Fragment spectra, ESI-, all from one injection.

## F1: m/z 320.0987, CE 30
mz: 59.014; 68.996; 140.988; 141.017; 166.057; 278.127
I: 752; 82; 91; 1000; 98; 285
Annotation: Unassigned. RT 45 s.

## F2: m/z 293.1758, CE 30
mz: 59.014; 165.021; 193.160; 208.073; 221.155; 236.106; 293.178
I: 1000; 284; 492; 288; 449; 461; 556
assignment: C2H3O2-; -; C13H21O-; C11H12O4-•; C14H21O2-; -; precursor
Annotation: Composition C17H25O4-; not identified further. Estimated probability 0.97. RT 48 s.

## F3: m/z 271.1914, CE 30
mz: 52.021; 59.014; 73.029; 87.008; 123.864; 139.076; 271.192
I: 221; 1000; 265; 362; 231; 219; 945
assignment: -; C2H3O2-; C3H5O2-; C3H3O3-; -; C8H11O2-; precursor
Annotation: Composition C15H27O4-; not identified further. Estimated probability 0.95. RT 55 s.

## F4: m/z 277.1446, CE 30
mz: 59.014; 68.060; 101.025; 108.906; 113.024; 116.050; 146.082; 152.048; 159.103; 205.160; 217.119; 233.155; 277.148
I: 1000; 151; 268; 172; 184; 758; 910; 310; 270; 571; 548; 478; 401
assignment: C2H3O2-; -; C4H5O3-; -; C5H5O3-; -; -; C8H8O3-•; C8H15O3-; C14H21O-; -; C15H21O2-; -
Annotation: Composition C16H21O4-; not identified further. Estimated probability 0.91. RT 48 s.
Ranked candidates for C15H20O2 [M+HCOO]-: C=C1C(=O)OC2CC3(C)CCCC(=C)C3CC12 7%; Frullanolide, C=C1C(=O)OC2C3=C(C)CCCC3(C)CCC12 4%; other 89%

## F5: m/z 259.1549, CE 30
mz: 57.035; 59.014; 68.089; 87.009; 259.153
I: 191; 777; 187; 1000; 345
assignment: C3H5O-; C2H3O2-; -; C3H3O3-; precursor
Annotation: Composition C13H23O5-; not identified further. Estimated probability 0.99. RT 55 s.

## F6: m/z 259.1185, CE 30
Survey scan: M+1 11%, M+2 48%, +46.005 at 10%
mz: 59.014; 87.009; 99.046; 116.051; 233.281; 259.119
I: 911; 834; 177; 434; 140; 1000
assignment: C2H3O2-; C3H3O3-; C5H7O2-; -; -; precursor
Annotation: Composition C12H19O6-; not identified further. Estimated probability 0.96. RT 49 s.
Ranked candidates for C12H20O6 [M-H]-: 8-[(2S,4S)-2,4-dihydroxy-3-oxooxolan-2-yl]octanoic acid, O=C(O)CCCCCCCC1(O)OCC(O)C1=O 9%; CC(=O)OCCCC(O)CC1CC(O)CC(=O)O1 6%; other 85%

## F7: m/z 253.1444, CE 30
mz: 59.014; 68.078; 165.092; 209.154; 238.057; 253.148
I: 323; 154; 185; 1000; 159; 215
assignment: C2H3O2-; -; C10H13O2-; C13H21O2-; -; -
Annotation: Composition C14H21O4-; not identified further. Estimated probability 1.00. RT 39 s.

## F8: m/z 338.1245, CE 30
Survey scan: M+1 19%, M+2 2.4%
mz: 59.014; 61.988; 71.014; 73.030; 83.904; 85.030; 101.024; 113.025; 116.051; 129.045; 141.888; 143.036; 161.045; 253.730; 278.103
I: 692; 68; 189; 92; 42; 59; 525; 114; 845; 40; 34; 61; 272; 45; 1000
assignment: C2H3O2-; -; C3H3O2-; C3H5O2-; -; C4H5O2-; C4H5O3-; C5H5O3-; C8H6N-; -; -; -; C6H9O5-; -; C14H16NO5-
Annotation: Composition C16H20NO7-; not identified further. Estimated probability 0.96. RT 38 s.

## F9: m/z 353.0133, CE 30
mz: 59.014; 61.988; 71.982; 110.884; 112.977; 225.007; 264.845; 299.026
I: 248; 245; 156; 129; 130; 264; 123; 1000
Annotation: Not annotated. RT 40 s.

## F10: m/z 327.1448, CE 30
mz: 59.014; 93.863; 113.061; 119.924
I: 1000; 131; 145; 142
assignment: C2H3O2-; -; C6H9O2-; -
Annotation: Composition C16H23O7-; not identified further. Estimated probability 0.90. RT 52 s.

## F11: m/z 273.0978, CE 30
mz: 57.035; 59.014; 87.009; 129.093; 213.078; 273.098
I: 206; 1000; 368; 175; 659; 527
assignment: C3H5O-; C2H3O2-; C3H3O3-; C7H13O2-; C10H13O5-; precursor
Annotation: Composition C12H17O7-; not identified further. Estimated probability 0.99. RT 55 s.

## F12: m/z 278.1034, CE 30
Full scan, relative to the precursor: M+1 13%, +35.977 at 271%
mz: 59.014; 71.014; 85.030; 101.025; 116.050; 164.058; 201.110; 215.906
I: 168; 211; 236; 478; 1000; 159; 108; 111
assignment: C2H3O2-; C3H3O2-; C4H5O2-; C4H5O3-; C8H6N-; -; -; -
Annotation: Best ion formula, uncertain: C14H16NO5-. Estimated probability 0.81. RT 38 s.

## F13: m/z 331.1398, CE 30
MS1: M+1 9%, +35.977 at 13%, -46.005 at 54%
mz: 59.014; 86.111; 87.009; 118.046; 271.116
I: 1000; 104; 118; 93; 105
assignment: C2H3O2-; -; C3H3O3-; -; -
Annotation: Composition C15H23O8-; not identified further. Estimated probability 0.99. RT 37 s.

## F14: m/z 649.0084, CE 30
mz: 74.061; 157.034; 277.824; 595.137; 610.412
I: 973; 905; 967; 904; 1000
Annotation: Not annotated. RT 48 s.

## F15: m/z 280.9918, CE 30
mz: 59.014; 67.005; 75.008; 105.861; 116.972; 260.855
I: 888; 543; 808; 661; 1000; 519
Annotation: No confident match or formula. RT 45 s.

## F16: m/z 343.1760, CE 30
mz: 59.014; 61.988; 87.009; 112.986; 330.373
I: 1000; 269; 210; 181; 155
assignment: C2H3O2-; -; C3H3O3-; -; -
Annotation: Composition C17H27O7-; not identified further. Estimated probability 0.96. RT 42 s.

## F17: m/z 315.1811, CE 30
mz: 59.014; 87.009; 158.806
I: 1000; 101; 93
assignment: C2H3O2-; C3H3O3-; -
Annotation: Composition C16H27O6-; not identified further. Estimated probability 0.94. RT 50 s.

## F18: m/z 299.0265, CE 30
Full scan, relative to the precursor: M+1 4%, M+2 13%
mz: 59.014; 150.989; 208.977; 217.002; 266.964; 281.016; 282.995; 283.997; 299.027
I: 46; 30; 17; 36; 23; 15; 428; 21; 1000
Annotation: No confident match or formula. RT 53 s.

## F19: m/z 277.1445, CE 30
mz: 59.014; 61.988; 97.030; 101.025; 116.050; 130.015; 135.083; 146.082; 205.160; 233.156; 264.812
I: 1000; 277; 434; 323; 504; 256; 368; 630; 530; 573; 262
assignment: C2H3O2-; -; C5H5O2-; C4H5O3-; -; -; -; -; C14H21O-; C15H21O2-; -
Annotation: Composition C16H21O4-; not identified further. Estimated probability 0.91. RT 41 s.

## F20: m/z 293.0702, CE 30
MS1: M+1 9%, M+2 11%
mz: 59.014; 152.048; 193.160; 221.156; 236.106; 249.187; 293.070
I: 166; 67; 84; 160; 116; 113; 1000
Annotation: No confident match or formula. RT 49 s.

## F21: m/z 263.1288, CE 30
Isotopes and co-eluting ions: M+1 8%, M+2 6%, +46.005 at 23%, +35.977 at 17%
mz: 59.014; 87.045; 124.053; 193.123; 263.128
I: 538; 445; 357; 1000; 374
assignment: C2H3O2-; C4H7O2-; C7H8O2-•; C12H17O2-; precursor
Annotation: Composition C15H19O4-; not identified further. Estimated probability 0.99. RT 41 s.

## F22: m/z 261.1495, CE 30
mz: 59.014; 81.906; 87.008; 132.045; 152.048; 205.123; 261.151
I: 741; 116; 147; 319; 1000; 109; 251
assignment: C2H3O2-; -; C3H3O3-; -; C8H8O3-•; C13H17O2-; precursor
Annotation: Composition C16H21O3-; not identified further. Estimated probability 0.94. RT 54 s.

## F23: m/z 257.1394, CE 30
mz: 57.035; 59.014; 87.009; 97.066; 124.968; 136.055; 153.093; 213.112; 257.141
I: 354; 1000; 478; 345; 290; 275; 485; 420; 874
assignment: C3H5O-; C2H3O2-; C3H3O3-; C6H9O-; -; -; -; C11H17O4-; precursor
Annotation: Composition C13H21O5-; not identified further. Estimated probability 1.00. RT 52 s.

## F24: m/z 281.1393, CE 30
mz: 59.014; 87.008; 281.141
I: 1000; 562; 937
assignment: C2H3O2-; C3H3O3-; precursor
Annotation: Composition C15H21O5-; not identified further. Another ion of the same compound would help confirm this. Estimated probability 0.92. RT 49 s.

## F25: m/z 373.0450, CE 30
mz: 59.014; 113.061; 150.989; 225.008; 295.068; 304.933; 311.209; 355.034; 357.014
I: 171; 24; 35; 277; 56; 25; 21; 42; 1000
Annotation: Unassigned. RT 53 s.

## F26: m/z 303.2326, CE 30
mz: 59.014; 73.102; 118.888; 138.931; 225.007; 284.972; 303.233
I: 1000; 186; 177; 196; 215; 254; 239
assignment: C2H3O2-; C5H13-; -; -; -; -; precursor
Annotation: Composition C20H31O2-; not identified further. Estimated probability 0.97. RT 38 s.

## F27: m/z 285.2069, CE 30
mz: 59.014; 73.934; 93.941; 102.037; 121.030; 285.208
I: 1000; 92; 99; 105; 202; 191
assignment: C2H3O2-; -; -; -; C7H5O2-; precursor
Annotation: Composition C16H29O4-; not identified further. Estimated probability 0.98. RT 44 s.

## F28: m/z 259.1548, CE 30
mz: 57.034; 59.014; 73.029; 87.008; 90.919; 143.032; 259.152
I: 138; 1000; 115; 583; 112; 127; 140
assignment: C3H5O-; C2H3O2-; C3H5O2-; C3H3O3-; -; -; -
Annotation: Composition C13H23O5-; not identified further. Estimated probability 1.00. RT 48 s.

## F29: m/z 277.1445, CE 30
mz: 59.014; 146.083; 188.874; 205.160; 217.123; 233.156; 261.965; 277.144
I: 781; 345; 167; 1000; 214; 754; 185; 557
assignment: C2H3O2-; -; -; C14H21O-; C14H17O2-; -; -; precursor
Annotation: Composition C16H21O4-; not identified further. Estimated probability 0.96. RT 54 s.

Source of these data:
Organism or sample type: Caenorhabditis elegans
Instrument: Thermo Orbitrap ID-X Tribrid
Preparation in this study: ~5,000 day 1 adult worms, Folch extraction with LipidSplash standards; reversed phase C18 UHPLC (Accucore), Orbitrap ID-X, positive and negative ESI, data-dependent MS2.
Medium: NGM plates with OP50, 51 mM NaCl
Method: negative mode lipidomics, C18
Time: day 1 adult
Material: whole worms (day 1 adults)
Genotype: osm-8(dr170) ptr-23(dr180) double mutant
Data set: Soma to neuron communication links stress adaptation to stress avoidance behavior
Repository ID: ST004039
